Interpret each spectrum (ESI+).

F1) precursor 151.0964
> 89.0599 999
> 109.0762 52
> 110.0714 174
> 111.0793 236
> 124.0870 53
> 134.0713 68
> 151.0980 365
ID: Composition C6H15O4+; not identified further. Likely class: Organooxygen compounds. May be an in-source fragment. Estimated probability 1.00. RT = 646 s.
Peak assignments: 89.0599: C4H9O2+ loss of C2H6O2 | 151.0980: C6H15O4+ precursor

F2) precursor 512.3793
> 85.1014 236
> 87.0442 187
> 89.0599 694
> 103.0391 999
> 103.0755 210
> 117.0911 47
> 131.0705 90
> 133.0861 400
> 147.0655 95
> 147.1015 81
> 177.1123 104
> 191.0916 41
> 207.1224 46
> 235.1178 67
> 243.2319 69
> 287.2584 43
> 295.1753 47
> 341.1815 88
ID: Likely formula C25H50O9 ([M+NH4]+, ion C25H54NO9+). Estimated probability 0.96. RT = 641 s.
Structure candidates for C25H50O9 [M+NH4]+, most likely first: 0.43 CCCCCCCCCCCOCCOCCOCCOCCOCCOCCOCC(=O)O | 0.57 none of these
Peak assignments: 85.1014: C6H13+ | 87.0442: C4H7O2+ | 89.0599: C4H9O2+ | 103.0391: C4H7O3+ | 103.0755: C5H11O2+ | 117.0911: C6H13O2+ | 131.0705: C6H11O3+ | 133.0861: C6H13O3+ | 147.0655: C6H11O4+ | 147.1015: C7H15O3+ | 177.1123: C8H17O4+ | 191.0916: C8H15O5+ | 207.1224: C9H19O5+ | 235.1178: C10H19O6+ | 243.2319: C15H31O2+ | 287.2584: C17H35O3+ | 295.1753: C13H27O7+ | 341.1815: C14H29O9+ loss of C11H25N

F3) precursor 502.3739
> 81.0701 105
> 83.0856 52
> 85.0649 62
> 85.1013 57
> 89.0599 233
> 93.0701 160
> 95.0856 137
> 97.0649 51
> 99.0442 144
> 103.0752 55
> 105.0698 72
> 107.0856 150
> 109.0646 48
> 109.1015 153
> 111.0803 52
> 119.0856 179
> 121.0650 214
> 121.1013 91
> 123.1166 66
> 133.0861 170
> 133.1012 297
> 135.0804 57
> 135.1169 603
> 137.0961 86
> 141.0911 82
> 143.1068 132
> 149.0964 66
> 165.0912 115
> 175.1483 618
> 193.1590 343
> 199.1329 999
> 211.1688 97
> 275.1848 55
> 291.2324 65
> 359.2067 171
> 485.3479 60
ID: Ion formula probably C27H52NO7+. Estimated probability 0.75. RT = 651 s.
Peak assignments: 81.0701: C6H9+ | 83.0856: C6H11+ | 85.0649: C5H9O+ | 85.1013: C6H13+ | 93.0701: C7H9+ | 95.0856: C7H11+ | 97.0649: C6H9O+ | 99.0442: C5H7O2+ | 103.0752: C5H11O2+ | 105.0698: C8H9+ | 107.0856: C8H11+ | 109.0646: C7H9O+ | 109.1015: C8H13+ | 111.0803: C7H11O+ | 119.0856: C9H11+ | 121.0650: C8H9O+ | 121.1013: C9H13+ | 123.1166: C9H15+ | 133.1012: C10H13+ | 135.0804: C9H11O+ | 135.1169: C10H15+ | 137.0961: C9H13O+ | 141.0911: C8H13O2+ | 143.1068: C8H15O2+ | 149.0964: C10H13O+ | 165.0912: C10H13O2+ | 175.1483: C13H19+ | 193.1590: C13H21O+ | 199.1329: C11H19O3+ | 211.1688: C13H23O2+ | 275.1848: C14H27O5+ | 359.2067: C18H31O7+ loss of C9H21N | 485.3479: C27H49O7+ loss of NH3

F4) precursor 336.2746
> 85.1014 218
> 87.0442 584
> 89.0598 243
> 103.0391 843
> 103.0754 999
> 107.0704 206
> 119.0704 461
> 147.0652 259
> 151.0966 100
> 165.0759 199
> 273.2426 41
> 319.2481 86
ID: Likely formula C17H34O5 ([M+NH4]+, ion C17H38NO5+). Estimated probability 0.88. RT = 642 s.
Structure candidates for C17H34O5 [M+NH4]+, most likely first: 0.43 2-[2-(2-undecoxyethoxy)ethoxy]acetic acid, CCCCCCCCCCCOCCOCCOCC(=O)O | 0.57 none of these
Peak assignments: 85.1014: C6H13+ | 87.0442: C4H7O2+ | 103.0391: C4H7O3+ | 103.0754: C5H11O2+ | 107.0704: C4H11O3+ | 119.0704: C5H11O3+ | 147.0652: C6H11O4+ loss of C11H27NO | 151.0966: C6H15O4+ loss of C11H23NO | 165.0759: C6H13O5+ loss of C11H25N | 273.2426: C16H33O3+ loss of CH5NO2 | 319.2481: C17H35O5+ loss of NH3

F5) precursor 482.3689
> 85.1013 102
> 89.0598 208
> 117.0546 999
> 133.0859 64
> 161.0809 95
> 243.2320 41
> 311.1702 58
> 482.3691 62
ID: Likely formula C24H48O8 ([M+NH4]+, ion C24H52NO8+). Likely class: Carboxylic acids and derivatives. Estimated probability 0.96. RT = 661 s.
Structure candidates for C24H48O8 [M+NH4]+, most likely first: 0.17 CCCCCCCCCCCOCCOCCOCCOCCOCCOCC(=O)OC (in silico) | 0.83 none of these
Peak assignments: 85.1013: C6H13+ | 89.0598: C4H9O2+ | 117.0546: C5H9O3+ | 133.0859: C6H13O3+ | 161.0809: C7H13O4+ | 243.2320: C15H31O2+ | 311.1702: C13H27O8+ loss of C11H25N | 482.3691: C24H52NO8+ precursor

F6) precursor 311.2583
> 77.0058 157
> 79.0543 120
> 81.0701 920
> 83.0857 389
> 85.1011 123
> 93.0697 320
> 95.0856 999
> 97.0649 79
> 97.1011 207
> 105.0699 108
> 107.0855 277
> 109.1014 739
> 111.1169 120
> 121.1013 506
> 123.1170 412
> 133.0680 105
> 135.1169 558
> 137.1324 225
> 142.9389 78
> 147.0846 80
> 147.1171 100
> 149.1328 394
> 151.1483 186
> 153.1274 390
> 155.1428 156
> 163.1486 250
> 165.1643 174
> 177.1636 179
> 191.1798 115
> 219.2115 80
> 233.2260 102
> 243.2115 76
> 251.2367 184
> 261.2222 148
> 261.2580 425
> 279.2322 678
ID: Composition C19H35O3+; not identified further. Estimated probability 0.99. RT = 671 s.
Peak assignments: 79.0543: C6H7+ | 81.0701: C6H9+ | 83.0857: C6H11+ | 85.1011: C6H13+ | 93.0697: C7H9+ | 95.0856: C7H11+ | 97.0649: C6H9O+ | 97.1011: C7H13+ | 105.0699: C8H9+ | 107.0855: C8H11+ | 109.1014: C8H13+ | 111.1169: C8H15+ | 121.1013: C9H13+ loss of C10H22O3 | 123.1170: C9H15+ loss of C10H20O3 | 135.1169: C10H15+ loss of C9H20O3 | 137.1324: C10H17+ loss of C9H18O3 | 147.1171: C11H15+ loss of C8H20O3 | 149.1328: C11H17+ loss of C8H18O3 | 151.1483: C11H19+ loss of C8H16O3 | 153.1274: C10H17O+ loss of C9H18O2 | 155.1428: C10H19O+ loss of C9H16O2 | 163.1486: C12H19+ loss of C7H16O3 | 165.1643: C12H21+ loss of C7H14O3 | 177.1636: C13H21+ loss of C6H14O3 | 191.1798: C14H23+ loss of C5H12O3 | 219.2115: C16H27+ loss of C3H8O3 | 233.2260: C17H29+ loss of C2H6O3 | 243.2115: C18H27+ loss of CH8O3 | 251.2367: C17H31O+ loss of C2H4O2 | 261.2222: C18H29O+ loss of CH6O2 | 279.2322: C18H31O2+ loss of CH4O

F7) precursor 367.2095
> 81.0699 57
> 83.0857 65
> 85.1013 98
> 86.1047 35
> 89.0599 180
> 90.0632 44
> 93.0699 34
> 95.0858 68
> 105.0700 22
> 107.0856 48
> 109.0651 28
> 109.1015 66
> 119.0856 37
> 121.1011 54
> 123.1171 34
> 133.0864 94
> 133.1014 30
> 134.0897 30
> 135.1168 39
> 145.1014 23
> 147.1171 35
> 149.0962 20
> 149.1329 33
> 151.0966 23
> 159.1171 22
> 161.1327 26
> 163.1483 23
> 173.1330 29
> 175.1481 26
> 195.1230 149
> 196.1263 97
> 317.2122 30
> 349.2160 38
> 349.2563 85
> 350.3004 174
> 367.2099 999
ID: Likely formula C18H32O6 ([M+Na]+, ion C18H32NaO6+). Likely class: Fatty Acyls. Another ion of the same compound would help confirm this. Estimated probability 0.93. RT = 630 s.
Peak assignments: 81.0699: C6H9+ | 83.0857: C6H11+ | 85.1013: C6H13+ | 89.0599: C4H9O2+ | 93.0699: C7H9+ | 95.0858: C7H11+ | 105.0700: C8H9+ | 107.0856: C8H11+ | 109.0651: C7H9O+ | 109.1015: C8H13+ | 119.0856: C9H11+ | 121.1011: C9H13+ | 123.1171: C9H15+ | 133.0864: C6H13O3+ | 133.1014: C10H13+ | 135.1168: C10H15+ | 145.1014: C11H13+ | 147.1171: C11H15+ | 149.0962: C10H13O+ | 149.1329: C11H17+ | 151.0966: C6H15O4+ | 159.1171: C12H15+ | 161.1327: C12H17+ | 163.1483: C12H19+ | 173.1330: C13H17+ loss of C5H15NaO6 | 175.1481: C13H19+ loss of C5H13NaO6 | 195.1230: C8H19O5+ loss of C10H13NaO | 367.2099: C18H32NaO6+ precursor

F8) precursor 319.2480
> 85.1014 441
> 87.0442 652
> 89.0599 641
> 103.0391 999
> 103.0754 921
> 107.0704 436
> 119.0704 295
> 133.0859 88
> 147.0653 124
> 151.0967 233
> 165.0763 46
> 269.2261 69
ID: Composition C17H35O5+; not identified further. Another ion of the same compound would help confirm this. Estimated probability 0.96. RT = 642 s.
Peak assignments: 85.1014: C6H13+ | 87.0442: C4H7O2+ | 103.0391: C4H7O3+ | 103.0754: C5H11O2+ | 107.0704: C4H11O3+ | 119.0704: C5H11O3+ | 147.0653: C6H11O4+ loss of C11H24O | 151.0967: C6H15O4+ loss of C11H20O | 165.0763: C6H13O5+ loss of C11H22

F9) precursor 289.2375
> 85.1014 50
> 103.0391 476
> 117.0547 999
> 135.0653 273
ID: Likely formula C16H32O4 ([M+H]+, ion C16H33O4+). Estimated probability 0.96. RT = 667 s.
Peak assignments: 85.1014: C6H13+ | 103.0391: C4H7O3+ loss of C12H26O | 117.0547: C5H9O3+ loss of C11H24O | 135.0653: C5H11O4+ loss of C11H22

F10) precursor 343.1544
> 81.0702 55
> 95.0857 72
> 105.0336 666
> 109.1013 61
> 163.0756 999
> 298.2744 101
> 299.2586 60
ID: Composition C20H23O5+; not identified further. Likely class: Benzene and substituted derivatives. Estimated probability 0.99. RT = 632 s.
Structure candidates for C20H22O5 [M+H]+, most likely first: 0.30 Di(propylene glycol) dibenzoate, CC(COCC(C)OC(=O)c1ccccc1)OC(=O)c1ccccc1 | 0.22 2-(2-benzoyloxypropoxy)propyl benzoate, CC(COC(=O)c1ccccc1)OCC(C)OC(=O)c1ccccc1 | 0.12 3-(3-benzoyloxypropoxy)propyl benzoate, O=C(OCCCOCCCOC(=O)c1ccccc1)c1ccccc1 | 0.06 2-(1-benzoyloxypropan-2-yloxy)propyl benzoate, CC(COC(=O)c1ccccc1)OC(C)COC(=O)c1ccccc1 | 0.30 none of these
Peak assignments: 81.0702: C6H9+ | 95.0857: C7H11+ | 105.0336: C7H5O+ | 109.1013: C8H13+ | 163.0756: C10H11O2+ loss of C10H12O3

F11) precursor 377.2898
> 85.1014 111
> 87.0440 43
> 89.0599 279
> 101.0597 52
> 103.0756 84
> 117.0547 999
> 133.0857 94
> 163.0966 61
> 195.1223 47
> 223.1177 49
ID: Likely formula C20H40O6 ([M+H]+, ion C20H41O6+). Likely class: Carboxylic acids and derivatives. Estimated probability 0.95. RT = 664 s.
Structure candidates for C20H40O6 [M+H]+, most likely first: 0.15 CCCCCCCCCCCOCCOCCOCCOCC(=O)OC (in silico) | 0.85 none of these
Peak assignments: 85.1014: C6H13+ | 87.0440: C4H7O2+ | 89.0599: C4H9O2+ | 101.0597: C5H9O2+ | 103.0756: C5H11O2+ | 117.0547: C5H9O3+ | 133.0857: C6H13O3+ | 163.0966: C7H15O4+ | 195.1223: C8H19O5+ loss of C12H22O | 223.1177: C9H19O6+ loss of C11H22

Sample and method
Source given for the study: environmental samples
Instrument: Q Exactive
Setting: coral reef
Material: reef water dissolved organic matter
Title: Moorea2021 Diel PearlJam Recharge
Keywords: Coral reefs, DOM
MassIVE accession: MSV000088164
